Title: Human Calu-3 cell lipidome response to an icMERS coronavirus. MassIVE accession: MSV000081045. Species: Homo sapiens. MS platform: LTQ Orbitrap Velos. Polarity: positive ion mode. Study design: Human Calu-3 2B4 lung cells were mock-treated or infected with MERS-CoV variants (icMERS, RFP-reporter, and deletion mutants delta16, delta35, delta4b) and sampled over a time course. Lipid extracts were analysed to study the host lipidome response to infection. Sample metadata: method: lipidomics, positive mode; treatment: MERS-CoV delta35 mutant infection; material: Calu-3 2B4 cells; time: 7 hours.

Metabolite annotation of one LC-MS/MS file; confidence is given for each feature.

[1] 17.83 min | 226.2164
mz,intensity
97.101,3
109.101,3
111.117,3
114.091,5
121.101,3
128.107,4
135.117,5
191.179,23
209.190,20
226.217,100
The ion is C14H28NO+. Likely class: Fatty Acyls.
Assigned peaks: m/z 226.217 C14H28NO+ (precursor); m/z 209.190 C14H25O+ loss of NH3; m/z 191.179 C14H23+ loss of H2O + NH3; m/z 128.107 C7H14NO+ loss of C7H14; m/z 121.101 C9H13+; m/z 114.091 C6H12NO+; m/z 111.117 C8H15+; m/z 109.101 C8H13+; m/z 97.101 C7H13+

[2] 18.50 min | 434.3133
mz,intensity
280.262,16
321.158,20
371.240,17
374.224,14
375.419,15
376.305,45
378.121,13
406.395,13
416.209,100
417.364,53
Unknown.

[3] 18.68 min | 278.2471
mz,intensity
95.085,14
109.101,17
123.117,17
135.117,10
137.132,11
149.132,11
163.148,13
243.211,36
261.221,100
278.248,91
The ion is C18H32NO+.
Assigned peaks: m/z 278.248 C18H32NO+ (precursor); m/z 261.221 C18H29O+ loss of NH3; m/z 243.211 C18H27+ loss of H2O + NH3; m/z 163.148 C12H19+; m/z 149.132 C11H17+; m/z 137.132 C10H17+; m/z 135.117 C10H15+; m/z 123.117 C9H15+; m/z 109.101 C8H13+; m/z 95.085 C7H11+

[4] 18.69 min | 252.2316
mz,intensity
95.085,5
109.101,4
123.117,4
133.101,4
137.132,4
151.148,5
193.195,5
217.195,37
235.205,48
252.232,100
The ion is C16H30NO+.
Assigned peaks: m/z 252.232 C16H30NO+ (precursor); m/z 235.205 C16H27O+ loss of NH3; m/z 217.195 C16H25+ loss of H2O + NH3; m/z 193.195 C14H25+ loss of C2H5NO; m/z 151.148 C11H19+; m/z 137.132 C10H17+; m/z 133.101 C10H13+; m/z 123.117 C9H15+; m/z 109.101 C8H13+; m/z 95.085 C7H11+

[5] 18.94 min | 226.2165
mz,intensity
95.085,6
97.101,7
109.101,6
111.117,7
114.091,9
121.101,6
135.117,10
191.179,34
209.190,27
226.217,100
The ion is C14H28NO+. Likely class: Fatty Acyls.
Assigned peaks: m/z 226.217 C14H28NO+ (precursor); m/z 209.190 C14H25O+ loss of NH3; m/z 191.179 C14H23+ loss of H2O + NH3; m/z 121.101 C9H13+; m/z 114.091 C6H12NO+; m/z 111.117 C8H15+; m/z 109.101 C8H13+; m/z 97.101 C7H13+; m/z 95.085 C7H11+

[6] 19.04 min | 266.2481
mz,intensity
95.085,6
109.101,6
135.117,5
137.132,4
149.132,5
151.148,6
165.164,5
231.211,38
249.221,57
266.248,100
The ion is C17H32NO+.
Assigned peaks: m/z 266.248 C17H32NO+ (precursor); m/z 249.221 C17H29O+ loss of NH3; m/z 231.211 C17H27+ loss of H2O + NH3; m/z 165.164 C12H21+; m/z 151.148 C11H19+; m/z 149.132 C11H17+; m/z 137.132 C10H17+; m/z 135.117 C10H15+; m/z 109.101 C8H13+; m/z 95.085 C7H11+

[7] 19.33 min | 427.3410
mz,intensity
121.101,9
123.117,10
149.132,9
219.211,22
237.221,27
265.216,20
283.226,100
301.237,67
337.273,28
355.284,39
C25H47O5+; most likely C25H46O5 as [M+H]+. No structure assigned.
Assigned peaks: m/z 355.284 C21H39O4+ loss of C4H8O; m/z 337.273 C21H37O3+ loss of C4H10O2; m/z 301.237 C17H33O4+; m/z 283.226 C17H31O3+; m/z 265.216 C17H29O2+; m/z 237.221 C16H29O+; m/z 219.211 C16H27+; m/z 149.132 C11H17+; m/z 123.117 C9H15+; m/z 121.101 C9H13+

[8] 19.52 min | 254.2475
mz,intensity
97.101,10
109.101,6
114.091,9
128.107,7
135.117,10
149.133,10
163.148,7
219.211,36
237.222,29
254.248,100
C16H32NO+; most likely C16H31NO as [M+H]+. No structure assigned. Likely class: Fatty Acyls.
Assigned peaks: m/z 254.248 C16H32NO+ (precursor); m/z 237.222 C16H29O+ loss of NH3; m/z 219.211 C16H27+ loss of H2O + NH3; m/z 135.117 C10H15+; m/z 128.107 C7H14NO+; m/z 114.091 C6H12NO+; m/z 109.101 C8H13+; m/z 97.101 C7H13+

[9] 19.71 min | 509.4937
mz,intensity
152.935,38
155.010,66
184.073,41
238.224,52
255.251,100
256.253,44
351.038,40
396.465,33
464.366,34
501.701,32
No confident match or formula.

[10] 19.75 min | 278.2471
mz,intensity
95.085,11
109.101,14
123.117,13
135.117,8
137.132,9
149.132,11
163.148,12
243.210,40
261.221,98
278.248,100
The ion is C18H32NO+.
Assigned peaks: m/z 278.248 C18H32NO+ (precursor); m/z 261.221 C18H29O+ loss of NH3; m/z 243.210 C18H27+ loss of H2O + NH3; m/z 163.148 C12H19+; m/z 149.132 C11H17+; m/z 137.132 C10H17+; m/z 135.117 C10H15+; m/z 123.117 C9H15+; m/z 109.101 C8H13+; m/z 95.085 C7H11+

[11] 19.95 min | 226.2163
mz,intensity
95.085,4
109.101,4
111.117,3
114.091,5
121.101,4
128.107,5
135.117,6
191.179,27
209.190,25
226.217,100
The ion is C14H28NO+. Likely class: Fatty Acyls.
Assigned peaks: m/z 226.217 C14H28NO+ (precursor); m/z 209.190 C14H25O+ loss of NH3; m/z 191.179 C14H23+ loss of H2O + NH3; m/z 128.107 C7H14NO+ loss of C7H14; m/z 121.101 C9H13+; m/z 114.091 C6H12NO+; m/z 111.117 C8H15+; m/z 109.101 C8H13+; m/z 95.085 C7H11+

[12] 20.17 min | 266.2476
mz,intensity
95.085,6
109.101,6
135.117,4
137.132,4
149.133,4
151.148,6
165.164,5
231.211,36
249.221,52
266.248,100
The ion is C17H32NO+.
Assigned peaks: m/z 266.248 C17H32NO+ (precursor); m/z 249.221 C17H29O+ loss of NH3; m/z 231.211 C17H27+ loss of H2O + NH3; m/z 165.164 C12H21+; m/z 151.148 C11H19+; m/z 149.133 C11H17+; m/z 137.132 C10H17+; m/z 135.117 C10H15+; m/z 109.101 C8H13+; m/z 95.085 C7H11+

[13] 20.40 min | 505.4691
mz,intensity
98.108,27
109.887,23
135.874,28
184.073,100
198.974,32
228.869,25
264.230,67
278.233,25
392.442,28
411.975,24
Not annotated.

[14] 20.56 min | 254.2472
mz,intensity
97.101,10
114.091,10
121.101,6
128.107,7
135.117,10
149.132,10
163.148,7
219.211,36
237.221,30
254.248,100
C16H32NO+; most likely C16H31NO as [M+H]+. No structure assigned. Likely class: Fatty Acyls.
Assigned peaks: m/z 254.248 C16H32NO+ (precursor); m/z 237.221 C16H29O+ loss of NH3; m/z 219.211 C16H27+ loss of H2O + NH3; m/z 135.117 C10H15+; m/z 128.107 C7H14NO+; m/z 121.101 C9H13+; m/z 114.091 C6H12NO+; m/z 97.101 C7H13+

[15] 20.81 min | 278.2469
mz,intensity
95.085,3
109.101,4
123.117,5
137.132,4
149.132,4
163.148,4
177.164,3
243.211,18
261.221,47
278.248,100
The ion is C18H32NO+.
Assigned peaks: m/z 278.248 C18H32NO+ (precursor); m/z 261.221 C18H29O+ loss of NH3; m/z 243.211 C18H27+ loss of H2O + NH3; m/z 177.164 C13H21+; m/z 163.148 C12H19+; m/z 149.132 C11H17+; m/z 137.132 C10H17+; m/z 123.117 C9H15+; m/z 109.101 C8H13+; m/z 95.085 C7H11+

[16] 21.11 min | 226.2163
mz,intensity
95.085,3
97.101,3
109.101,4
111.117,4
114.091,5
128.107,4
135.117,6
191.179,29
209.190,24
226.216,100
The ion is C14H28NO+.
Assigned peaks: m/z 226.216 C14H28NO+ (precursor); m/z 209.190 C14H25O+ loss of NH3; m/z 191.179 C14H23+ loss of H2O + NH3; m/z 128.107 C7H14NO+ loss of C7H14; m/z 114.091 C6H12NO+; m/z 111.117 C8H15+; m/z 109.101 C8H13+; m/z 97.101 C7H13+; m/z 95.085 C7H11+

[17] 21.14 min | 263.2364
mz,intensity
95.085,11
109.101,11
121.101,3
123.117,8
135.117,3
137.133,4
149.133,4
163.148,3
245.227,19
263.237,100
The ion is C18H31O+. Likely class: Fatty Acyls.
Assigned peaks: m/z 263.237 C18H31O+ (precursor); m/z 245.227 C18H29+ loss of H2O; m/z 163.148 C12H19+; m/z 149.133 C11H17+; m/z 137.133 C10H17+; m/z 135.117 C10H15+; m/z 123.117 C9H15+; m/z 121.101 C9H13+; m/z 109.101 C8H13+; m/z 95.085 C7H11+

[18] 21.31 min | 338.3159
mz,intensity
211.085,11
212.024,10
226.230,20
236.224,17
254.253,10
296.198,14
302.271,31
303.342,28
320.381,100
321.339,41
No annotation.

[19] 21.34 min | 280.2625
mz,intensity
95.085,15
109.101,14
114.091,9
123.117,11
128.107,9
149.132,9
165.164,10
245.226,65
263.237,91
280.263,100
The ion is C18H34NO+.
Assigned peaks: m/z 280.263 C18H34NO+ (precursor); m/z 263.237 C18H31O+ loss of NH3; m/z 245.226 C18H29+ loss of H2O + NH3; m/z 165.164 C12H21+; m/z 149.132 C11H17+; m/z 128.107 C7H14NO+; m/z 123.117 C9H15+; m/z 114.091 C6H12NO+; m/z 109.101 C8H13+; m/z 95.085 C7H11+

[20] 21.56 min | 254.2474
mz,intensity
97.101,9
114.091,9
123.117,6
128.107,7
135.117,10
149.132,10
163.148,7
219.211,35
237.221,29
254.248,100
C16H32NO+; most likely C16H31NO as [M+H]+. No structure assigned.
Assigned peaks: m/z 254.248 C16H32NO+ (precursor); m/z 237.221 C16H29O+ loss of NH3; m/z 219.211 C16H27+ loss of H2O + NH3; m/z 135.117 C10H15+; m/z 128.107 C7H14NO+; m/z 123.117 C9H15+; m/z 114.091 C6H12NO+; m/z 97.101 C7H13+

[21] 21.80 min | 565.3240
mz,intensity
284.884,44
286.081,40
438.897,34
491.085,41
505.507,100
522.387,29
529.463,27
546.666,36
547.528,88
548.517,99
No confident match or formula.

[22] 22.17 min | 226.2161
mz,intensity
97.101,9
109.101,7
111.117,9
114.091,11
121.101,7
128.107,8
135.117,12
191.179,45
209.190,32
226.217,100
The ion is C14H28NO+. Likely class: Fatty Acyls.
Assigned peaks: m/z 226.217 C14H28NO+ (precursor); m/z 209.190 C14H25O+ loss of NH3; m/z 191.179 C14H23+ loss of H2O + NH3; m/z 128.107 C7H14NO+ loss of C7H14; m/z 121.101 C9H13+; m/z 114.091 C6H12NO+; m/z 111.117 C8H15+; m/z 109.101 C8H13+; m/z 97.101 C7H13+

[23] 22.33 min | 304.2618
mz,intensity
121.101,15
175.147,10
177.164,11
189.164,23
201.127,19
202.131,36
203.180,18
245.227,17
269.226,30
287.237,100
The ion is C20H34NO+.
Assigned peaks: m/z 287.237 C20H31O+ loss of NH3; m/z 269.226 C20H29+ loss of H2O + NH3; m/z 245.227 C18H29+ loss of C2H5NO; m/z 203.180 C15H23+; m/z 189.164 C14H21+; m/z 177.164 C13H21+; m/z 175.147 C13H19+; m/z 121.101 C9H13+

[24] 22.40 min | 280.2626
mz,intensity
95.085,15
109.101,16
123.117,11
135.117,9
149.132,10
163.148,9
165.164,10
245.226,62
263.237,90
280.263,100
The ion is C18H34NO+.
Assigned peaks: m/z 280.263 C18H34NO+ (precursor); m/z 263.237 C18H31O+ loss of NH3; m/z 245.226 C18H29+ loss of H2O + NH3; m/z 165.164 C12H21+; m/z 163.148 C12H19+; m/z 149.132 C11H17+; m/z 135.117 C10H15+; m/z 123.117 C9H15+; m/z 109.101 C8H13+; m/z 95.085 C7H11+

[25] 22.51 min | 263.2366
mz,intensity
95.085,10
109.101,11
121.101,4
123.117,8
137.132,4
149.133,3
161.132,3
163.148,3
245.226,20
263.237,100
The ion is C18H31O+.
Assigned peaks: m/z 263.237 C18H31O+ (precursor); m/z 245.226 C18H29+ loss of H2O; m/z 163.148 C12H19+; m/z 161.132 C12H17+; m/z 149.133 C11H17+; m/z 137.132 C10H17+; m/z 123.117 C9H15+; m/z 121.101 C9H13+; m/z 109.101 C8H13+; m/z 95.085 C7H11+

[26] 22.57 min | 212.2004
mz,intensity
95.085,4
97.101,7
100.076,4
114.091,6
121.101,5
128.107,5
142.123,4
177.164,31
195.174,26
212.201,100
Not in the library, but it fragments like delta-Tridecalactone (CCCCCCCCC1CCCC(=O)O1) offset by -0.9840 = +HN -O. Ion C13H26NO+, neutral C13H25NO. Reads as O replaced by NH (such as acid to amide). The scaffold is a hypothesis.
Assigned peaks: m/z 212.201 C13H26NO+ (precursor); m/z 195.174 C13H23O+ loss of NH3; m/z 177.164 C13H21+ loss of H2O + NH3; m/z 142.123 C8H16NO+ loss of C5H10; m/z 128.107 C7H14NO+ loss of C6H12; m/z 114.091 C6H12NO+ loss of C7H14; m/z 100.076 C5H10NO+; m/z 97.101 C7H13+; m/z 95.085 C7H11+

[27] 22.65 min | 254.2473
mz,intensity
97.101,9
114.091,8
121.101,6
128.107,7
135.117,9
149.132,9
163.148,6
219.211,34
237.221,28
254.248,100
C16H32NO+; most likely C16H31NO as [M+H]+. No structure assigned. Likely class: Fatty Acyls.
Assigned peaks: m/z 254.248 C16H32NO+ (precursor); m/z 237.221 C16H29O+ loss of NH3; m/z 219.211 C16H27+ loss of H2O + NH3; m/z 135.117 C10H15+; m/z 128.107 C7H14NO+; m/z 121.101 C9H13+; m/z 114.091 C6H12NO+; m/z 97.101 C7H13+

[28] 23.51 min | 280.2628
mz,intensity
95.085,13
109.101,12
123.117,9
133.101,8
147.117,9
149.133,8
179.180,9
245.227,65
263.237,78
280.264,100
The ion is C18H34NO+. Likely class: Fatty Acyls.
Assigned peaks: m/z 280.264 C18H34NO+ (precursor); m/z 263.237 C18H31O+ loss of NH3; m/z 245.227 C18H29+ loss of H2O + NH3; m/z 179.180 C13H23+; m/z 149.133 C11H17+; m/z 147.117 C11H15+; m/z 133.101 C10H13+; m/z 123.117 C9H15+; m/z 109.101 C8H13+; m/z 95.085 C7H11+

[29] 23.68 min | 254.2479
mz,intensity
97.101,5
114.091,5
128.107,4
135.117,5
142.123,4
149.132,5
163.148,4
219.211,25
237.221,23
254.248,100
C16H32NO+; most likely C16H31NO as [M+H]+. No structure assigned. Likely class: Fatty Acyls.
Assigned peaks: m/z 254.248 C16H32NO+ (precursor); m/z 237.221 C16H29O+ loss of NH3; m/z 219.211 C16H27+ loss of H2O + NH3; m/z 142.123 C8H16NO+; m/z 135.117 C10H15+; m/z 128.107 C7H14NO+; m/z 114.091 C6H12NO+; m/z 97.101 C7H13+

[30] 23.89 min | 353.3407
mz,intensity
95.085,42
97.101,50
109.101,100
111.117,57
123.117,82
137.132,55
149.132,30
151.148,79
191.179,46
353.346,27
C23H45O2+; most likely C23H44O2 as [M+H]+. No structure assigned.
Assigned peaks: m/z 191.179 C14H23+; m/z 151.148 C11H19+; m/z 149.132 C11H17+; m/z 137.132 C10H17+; m/z 123.117 C9H15+; m/z 111.117 C8H15+; m/z 109.101 C8H13+; m/z 97.101 C7H13+; m/z 95.085 C7H11+
